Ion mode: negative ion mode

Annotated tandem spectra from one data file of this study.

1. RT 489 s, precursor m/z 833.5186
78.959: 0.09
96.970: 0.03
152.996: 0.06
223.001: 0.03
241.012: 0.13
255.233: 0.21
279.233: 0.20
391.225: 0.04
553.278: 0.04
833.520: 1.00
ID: Fragments are those of a phosphatidylinositol. Mass fits PI 16:0_18:2, C43H79O13P, as [M-H]-. Double-bond positions are not determined.
Peaks: 833.520 = C43H78O13P- (precursor) | 553.278 = C25H46O11P- | 391.225 = C19H36O6P- | 279.233 = C18H31O2- | 255.233 = C16H31O2- | 241.012 = C6H10O8P- | 223.001 = C6H8O7P- | 152.996 = C3H6O5P- | 96.970 = H2O4P- | 78.959 = O3P-

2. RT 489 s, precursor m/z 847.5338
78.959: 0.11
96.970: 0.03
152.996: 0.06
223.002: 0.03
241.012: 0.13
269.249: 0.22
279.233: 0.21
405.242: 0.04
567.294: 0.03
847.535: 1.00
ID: Level 3: PI 17:0_18:2 | C44H81O13P | [M-H]-.
Peaks: 847.535 = C44H80O13P- (precursor) | 567.294 = C26H48O11P- | 405.242 = C20H38O6P- | 279.233 = C18H31O2- | 269.249 = C17H33O2- | 241.012 = C6H10O8P- | 223.002 = C6H8O7P- | 152.996 = C3H6O5P- | 96.970 = H2O4P- | 78.959 = O3P-

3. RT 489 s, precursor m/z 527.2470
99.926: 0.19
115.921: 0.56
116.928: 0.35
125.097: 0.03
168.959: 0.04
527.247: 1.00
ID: No confident match or formula.

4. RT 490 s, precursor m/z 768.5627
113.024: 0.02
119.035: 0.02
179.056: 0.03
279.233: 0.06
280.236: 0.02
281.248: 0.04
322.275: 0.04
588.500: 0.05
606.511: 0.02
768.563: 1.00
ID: C43H78NO10-; most likely C43H79NO10 as [M-H]-. No structure assigned. Estimated probability 0.97.
Peaks: 768.563 = C43H78NO10- (precursor) | 606.511 = C37H68NO5- | 588.500 = C37H66NO4- | 322.275 = C20H36NO2- | 281.248 = C18H33O2- | 279.233 = C18H31O2- | 179.056 = C6H11O6- | 119.035 = C4H7O4- | 113.024 = C5H5O3-

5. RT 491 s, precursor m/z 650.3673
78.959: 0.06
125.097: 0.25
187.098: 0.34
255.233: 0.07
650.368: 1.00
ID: C31H57NO11P-; most likely C31H58NO11P as [M-H]-. No structure assigned. Estimated probability 0.99.
Peaks: 650.368 = C31H57NO11P- (precursor) | 255.233 = C16H31O2- | 187.098 = C9H15O4- | 125.097 = C8H13O- | 78.959 = O3P-
Possible structures for C31H58NO11P [M-H]- (probability): 0.19 CCCCCCCCCCCCCCCC(=O)OCC(COP(=O)(O)OCCNC=O)OC(=O)CCCCCCCC(=O)O (in silico) | 0.81 none of these

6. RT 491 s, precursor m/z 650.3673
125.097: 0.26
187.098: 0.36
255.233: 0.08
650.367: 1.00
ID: C31H57NO11P-; most likely C31H58NO11P as [M-H]-. No structure assigned. Class: Glycerophospholipids. Estimated probability 0.99.
Peaks: 650.367 = C31H57NO11P- (precursor) | 255.233 = C16H31O2- | 187.098 = C9H15O4- | 125.097 = C8H13O-
Possible structures for C31H58NO11P [M-H]- (probability): 0.19 CCCCCCCCCCCCCCCC(=O)OCC(COP(=O)(O)OCCNC=O)OC(=O)CCCCCCCC(=O)O (in silico) | 0.81 none of these

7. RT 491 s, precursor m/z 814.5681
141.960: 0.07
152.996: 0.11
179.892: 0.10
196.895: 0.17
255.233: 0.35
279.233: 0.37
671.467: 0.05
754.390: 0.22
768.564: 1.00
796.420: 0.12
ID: Ion formula C44H80NO12-; adduct and structure open. This ion alone may not settle the call. Estimated probability 0.97.
Peaks: 768.564 = C43H78NO10- loss of CH2O2 | 279.233 = C18H31O2- | 255.233 = C16H31O2-

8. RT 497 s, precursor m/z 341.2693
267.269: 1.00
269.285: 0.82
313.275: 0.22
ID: C20H37O4-; most likely C20H38O4 as [M-H]-. No structure assigned. Estimated probability 0.99.
Peaks: 313.275 = C19H37O3- loss of CO | 269.285 = C18H37O- loss of C2O3 | 267.269 = C18H35O- loss of C2H2O3
Possible structures for C20H38O4 [M-H]- (probability): 0.49 2-octadecoxy-2-oxoacetic acid, CCCCCCCCCCCCCCCCCCOC(=O)C(=O)O | 0.51 none of these

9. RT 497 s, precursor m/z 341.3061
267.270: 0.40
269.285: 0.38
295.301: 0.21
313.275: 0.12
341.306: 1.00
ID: Ion formula C21H41O3-; adduct and structure open. Estimated probability 1.00.
Peaks: 341.306 = C21H41O3- (precursor) | 313.275 = C19H37O3- loss of C2H4 | 295.301 = C20H39O- loss of CH2O2 | 269.285 = C18H37O- loss of C3H4O2 | 267.270 = C18H35O- loss of C3H6O2

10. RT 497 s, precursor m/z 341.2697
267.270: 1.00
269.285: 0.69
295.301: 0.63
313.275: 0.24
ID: C20H37O4-; most likely C20H38O4 as [M-H]-. No structure assigned. Estimated probability 0.98.
Peaks: 313.275 = C19H37O3- loss of CO | 269.285 = C18H37O- loss of C2O3 | 267.270 = C18H35O- loss of C2H2O3
Possible structures for C20H38O4 [M-H]- (probability): 0.49 2-octadecoxy-2-oxoacetic acid, CCCCCCCCCCCCCCCCCCOC(=O)C(=O)O | 0.51 none of these

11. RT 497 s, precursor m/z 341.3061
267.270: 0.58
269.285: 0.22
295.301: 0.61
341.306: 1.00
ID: Ion formula C21H41O3-; adduct and structure open. Estimated probability 1.00.
Peaks: 341.306 = C21H41O3- (precursor) | 295.301 = C20H39O- loss of CH2O2 | 269.285 = C18H37O- loss of C3H4O2 | 267.270 = C18H35O- loss of C3H6O2

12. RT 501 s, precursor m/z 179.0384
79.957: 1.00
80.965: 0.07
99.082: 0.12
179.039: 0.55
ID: C6H11O4S-; most likely C6H12O4S as [M-H]-. No structure assigned. Estimated probability 0.99.
Peaks: 179.039 = C6H11O4S- (precursor) | 99.082 = C6H11O- loss of SO3 | 80.965 = HO3S- loss of C6H10O
Possible structures for C6H12O4S [M-H]- (probability): 0.14 [(E)-hex-1-enyl] hydrogen sulfate, CCCCC=COS(=O)(=O)O | 0.04 4-methyl-2-oxopentane-1-sulfonic acid, CC(C)CC(=O)CS(=O)(=O)O | 0.82 none of these

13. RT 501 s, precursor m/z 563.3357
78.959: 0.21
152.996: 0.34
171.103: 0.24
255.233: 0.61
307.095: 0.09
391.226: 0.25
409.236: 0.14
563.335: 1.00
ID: Ion formula C28H52O9P-; adduct and structure open. Class: Glycerophospholipids. Estimated probability 1.00.
Peaks: 563.335 = C28H52O9P- (precursor) | 409.236 = C19H38O7P- | 391.226 = C19H36O6P- | 307.095 = C12H20O7P- | 255.233 = C16H31O2- | 171.103 = C9H15O3- | 152.996 = C3H6O5P- | 78.959 = O3P-

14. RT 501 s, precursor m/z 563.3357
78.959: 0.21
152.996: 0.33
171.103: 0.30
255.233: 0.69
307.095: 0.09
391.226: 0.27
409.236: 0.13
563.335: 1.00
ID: Ion formula C28H52O9P-; adduct and structure open. Class: Glycerophospholipids. Estimated probability 1.00.
Peaks: 563.335 = C28H52O9P- (precursor) | 409.236 = C19H38O7P- | 391.226 = C19H36O6P- | 307.095 = C12H20O7P- | 255.233 = C16H31O2- | 171.103 = C9H15O3- | 152.996 = C3H6O5P- | 78.959 = O3P-

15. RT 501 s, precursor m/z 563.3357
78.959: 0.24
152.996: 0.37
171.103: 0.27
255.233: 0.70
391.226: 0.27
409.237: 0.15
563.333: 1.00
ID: Ion formula C28H52O9P-; adduct and structure open. Class: Glycerophospholipids. Estimated probability 1.00.
Peaks: 563.333 = C28H52O9P- (precursor) | 409.237 = C19H38O7P- | 391.226 = C19H36O6P- | 255.233 = C16H31O2- | 171.103 = C9H15O3- | 152.996 = C3H6O5P- | 78.959 = O3P-

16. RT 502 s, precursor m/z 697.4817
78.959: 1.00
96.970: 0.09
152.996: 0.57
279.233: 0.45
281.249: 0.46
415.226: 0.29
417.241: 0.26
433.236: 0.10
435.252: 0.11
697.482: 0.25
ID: phosphatidic acid; PA 18:1_18:2; C39H71O8P; [M-H]-.
Peaks: 697.482 = C39H70O8P- (precursor) | 435.252 = C21H40O7P- | 433.236 = C21H38O7P- | 417.241 = C21H38O6P- | 415.226 = C21H36O6P- | 281.249 = C18H33O2- | 279.233 = C18H31O2- | 152.996 = C3H6O5P- | 96.970 = H2O4P- | 78.959 = O3P-

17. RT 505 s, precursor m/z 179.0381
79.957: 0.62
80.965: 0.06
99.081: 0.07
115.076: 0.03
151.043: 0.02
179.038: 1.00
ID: C6H11O4S-; most likely C6H12O4S as [M-H]-. No structure assigned. Estimated probability 0.99.
Peaks: 179.038 = C6H11O4S- (precursor) | 115.076 = C6H11O2- loss of O2S | 99.081 = C6H11O- loss of SO3 | 80.965 = HO3S- loss of C6H10O
Possible structures for C6H12O4S [M-H]- (probability): 0.14 [(E)-hex-1-enyl] hydrogen sulfate, CCCCC=COS(=O)(=O)O | 0.04 4-methyl-2-oxopentane-1-sulfonic acid, CC(C)CC(=O)CS(=O)(=O)O | 0.82 none of these

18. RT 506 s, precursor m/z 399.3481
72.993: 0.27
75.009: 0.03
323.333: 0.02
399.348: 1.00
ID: Ion formula C24H47O4-; adduct and structure open. Class: Fatty Acyls. Estimated probability 1.00.
Peaks: 399.348 = C24H47O4- (precursor) | 75.009 = C2H3O3- | 72.993 = C2HO3-

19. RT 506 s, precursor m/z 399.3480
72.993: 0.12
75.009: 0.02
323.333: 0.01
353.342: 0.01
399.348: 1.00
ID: Ion formula C24H47O4-; adduct and structure open. Class: Fatty Acyls. Estimated probability 1.00.
Peaks: 399.348 = C24H47O4- (precursor) | 353.342 = C23H45O2- loss of CH2O2 | 75.009 = C2H3O3- | 72.993 = C2HO3-

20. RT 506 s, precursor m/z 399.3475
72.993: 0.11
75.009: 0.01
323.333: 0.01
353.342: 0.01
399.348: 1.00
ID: Ion formula C24H47O4-; adduct and structure open. Estimated probability 1.00.
Peaks: 399.348 = C24H47O4- (precursor) | 353.342 = C23H45O2- loss of CH2O2 | 323.333 = C22H43O- loss of C2H4O3 | 75.009 = C2H3O3- | 72.993 = C2HO3-

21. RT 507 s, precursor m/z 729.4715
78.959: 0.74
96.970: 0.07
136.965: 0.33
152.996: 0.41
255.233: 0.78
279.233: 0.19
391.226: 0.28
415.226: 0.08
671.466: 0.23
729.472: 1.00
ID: C39H70O10P-; most likely C39H71O10P as [M-H]-. No structure assigned. Class: Glycerophospholipids. Estimated probability 0.98.
Peaks: 729.472 = C39H70O10P- (precursor) | 671.466 = C37H68O8P- loss of C2H2O2 | 415.226 = C21H36O6P- | 391.226 = C19H36O6P- | 279.233 = C18H31O2- | 255.233 = C16H31O2- | 152.996 = C3H6O5P- | 136.965 = C2H2O5P- | 96.970 = H2O4P- | 78.959 = O3P-
Possible structures for C39H71O10P [M-H]- (probability): 0.20 CCCCCC=CCC=CCCCCCCCC(=O)OC(COC(=O)CCCCCCCCCCCCCCC)COP(=O)(O)OCC(=O)O (in silico) | 0.80 none of these

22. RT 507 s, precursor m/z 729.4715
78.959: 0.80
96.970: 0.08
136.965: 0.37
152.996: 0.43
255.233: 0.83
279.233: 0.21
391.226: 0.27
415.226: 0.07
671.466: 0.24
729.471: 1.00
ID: C39H70O10P-; most likely C39H71O10P as [M-H]-. No structure assigned. Estimated probability 0.98.
Peaks: 729.471 = C39H70O10P- (precursor) | 671.466 = C37H68O8P- loss of C2H2O2 | 415.226 = C21H36O6P- | 391.226 = C19H36O6P- | 279.233 = C18H31O2- | 255.233 = C16H31O2- | 152.996 = C3H6O5P- | 136.965 = C2H2O5P- | 96.970 = H2O4P- | 78.959 = O3P-
Possible structures for C39H71O10P [M-H]- (probability): 0.20 CCCCCC=CCC=CCCCCCCCC(=O)OC(COC(=O)CCCCCCCCCCCCCCC)COP(=O)(O)OCC(=O)O (in silico) | 0.80 none of these

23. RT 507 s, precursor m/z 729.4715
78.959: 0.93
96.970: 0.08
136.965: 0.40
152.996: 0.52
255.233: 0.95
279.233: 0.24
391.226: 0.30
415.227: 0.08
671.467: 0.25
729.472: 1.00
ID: C39H70O10P-; most likely C39H71O10P as [M-H]-. No structure assigned. Class: Glycerophospholipids. Estimated probability 0.98.
Peaks: 729.472 = C39H70O10P- (precursor) | 671.467 = C37H68O8P- loss of C2H2O2 | 415.227 = C21H36O6P- | 391.226 = C19H36O6P- | 279.233 = C18H31O2- | 255.233 = C16H31O2- | 152.996 = C3H6O5P- | 136.965 = C2H2O5P- | 96.970 = H2O4P- | 78.959 = O3P-
Possible structures for C39H71O10P [M-H]- (probability): 0.20 CCCCCC=CCC=CCCCCCCCC(=O)OC(COC(=O)CCCCCCCCCCCCCCC)COP(=O)(O)OCC(=O)O (in silico) | 0.80 none of these

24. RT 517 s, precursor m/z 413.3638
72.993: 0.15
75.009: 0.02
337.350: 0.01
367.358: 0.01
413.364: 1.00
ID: Ion formula C25H49O4-; adduct and structure open. Estimated probability 0.98.
Peaks: 413.364 = C25H49O4- (precursor) | 367.358 = C24H47O2- loss of CH2O2 | 75.009 = C2H3O3- | 72.993 = C2HO3-

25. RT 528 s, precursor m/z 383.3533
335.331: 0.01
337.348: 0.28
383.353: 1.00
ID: Ion formula C24H47O3-; adduct and structure open. Class: Fatty Acyls. Estimated probability 1.00.
Peaks: 383.353 = C24H47O3- (precursor) | 337.348 = C23H45O- loss of CH2O2

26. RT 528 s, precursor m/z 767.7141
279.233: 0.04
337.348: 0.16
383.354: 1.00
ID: Ion formula C48H95O6-; adduct and structure open. Class: Fatty Acyls. Estimated probability 0.99.
Peaks: 383.354 = C24H47O3- | 337.348 = C23H45O- | 279.233 = C18H31O2-

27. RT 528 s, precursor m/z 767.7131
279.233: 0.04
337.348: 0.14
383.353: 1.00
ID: Ion formula C48H95O6-; adduct and structure open. Estimated probability 0.99.
Peaks: 383.353 = C24H47O3- | 337.348 = C23H45O- | 279.233 = C18H31O2-

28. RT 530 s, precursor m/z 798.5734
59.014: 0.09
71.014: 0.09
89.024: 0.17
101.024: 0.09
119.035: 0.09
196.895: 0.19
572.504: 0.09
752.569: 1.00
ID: Ion formula C44H80NO11-; adduct and structure open. Estimated probability 1.00.
Peaks: 752.569 = C43H78NO9- loss of CH2O2 | 572.504 = C37H66NO3- | 119.035 = C4H7O4- | 101.024 = C4H5O3- | 89.024 = C3H5O3- | 71.014 = C3H3O2- | 59.014 = C2H3O2-

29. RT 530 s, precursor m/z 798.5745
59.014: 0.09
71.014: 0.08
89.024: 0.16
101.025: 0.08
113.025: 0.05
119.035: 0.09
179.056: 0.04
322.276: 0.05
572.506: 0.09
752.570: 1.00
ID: Ion formula C44H80NO11-; adduct and structure open. Estimated probability 1.00.
Peaks: 752.570 = C43H78NO9- loss of CH2O2 | 572.506 = C37H66NO3- | 322.276 = C20H36NO2- | 119.035 = C4H7O4- | 113.025 = C5H5O3- | 101.025 = C4H5O3- | 89.024 = C3H5O3- | 71.014 = C3H3O2- | 59.014 = C2H3O2-

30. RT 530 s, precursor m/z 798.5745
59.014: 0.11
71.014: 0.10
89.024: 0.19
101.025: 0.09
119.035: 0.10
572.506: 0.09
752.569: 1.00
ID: Ion formula C44H80NO11-; adduct and structure open. Estimated probability 1.00.
Peaks: 752.569 = C43H78NO9- loss of CH2O2 | 572.506 = C37H66NO3- | 119.035 = C4H7O4- | 101.025 = C4H5O3- | 89.024 = C3H5O3- | 71.014 = C3H3O2- | 59.014 = C2H3O2-
